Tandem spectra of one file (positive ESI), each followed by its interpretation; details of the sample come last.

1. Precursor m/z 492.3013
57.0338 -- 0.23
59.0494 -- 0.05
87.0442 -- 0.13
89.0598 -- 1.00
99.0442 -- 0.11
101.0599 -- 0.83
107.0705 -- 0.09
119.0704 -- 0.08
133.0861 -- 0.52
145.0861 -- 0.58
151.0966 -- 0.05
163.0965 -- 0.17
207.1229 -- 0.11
Likely formula C20H42O12 ([M+NH4]+, ion C20H46NO12+). Eluted at 11.4 min.
Annotated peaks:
- 57.0338: C3H5O+
- 59.0494: C3H7O+
- 87.0442: C4H7O2+
- 89.0598: C4H9O2+
- 99.0442: C5H7O2+
- 101.0599: C5H9O2+
- 107.0705: C4H11O3+
- 119.0704: C5H11O3+
- 133.0861: C6H13O3+
- 145.0861: C7H13O3+
- 151.0966: C6H15O4+
- 163.0965: C7H15O4+
- 207.1229: C9H19O5+
Ranked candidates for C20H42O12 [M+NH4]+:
- OCCOCCOCCOCC(O)COCCOCC(O)COCCOCCOCCO (in silico) (0.14)
- other (0.86)

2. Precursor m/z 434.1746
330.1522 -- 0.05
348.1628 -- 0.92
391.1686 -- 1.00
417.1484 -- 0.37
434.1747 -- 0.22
Formula only (level 4): ion C21H28N3O5S+; adduct uncertain. Eluted at 11.5 min.
Annotated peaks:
- 330.1522: C19H24NO2S+
- 348.1628: C19H26NO3S+
- 391.1686: C20H27N2O4S+
- 417.1484: C21H25N2O5S+
- 434.1747: C21H28N3O5S+ precursor

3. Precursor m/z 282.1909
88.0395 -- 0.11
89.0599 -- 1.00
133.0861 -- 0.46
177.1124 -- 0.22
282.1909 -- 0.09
Ion formula C12H28NO6+; adduct and structure open. Class: Organooxygen compounds. Eluted at 11.4 min.
Annotated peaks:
- 89.0599: C4H9O2+
- 133.0861: C6H13O3+
- 177.1124: C8H17O4+
- 282.1909: C12H28NO6+ precursor

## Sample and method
MS platform: Q Exactive HF
Preparation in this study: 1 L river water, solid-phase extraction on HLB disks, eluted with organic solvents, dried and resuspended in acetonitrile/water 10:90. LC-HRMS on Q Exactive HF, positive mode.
Method: LC-HRMS Q Exactive HF, positive mode
Material: river surface water
Extract: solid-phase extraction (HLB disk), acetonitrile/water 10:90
Setting: river, Luxembourg monitoring
Project: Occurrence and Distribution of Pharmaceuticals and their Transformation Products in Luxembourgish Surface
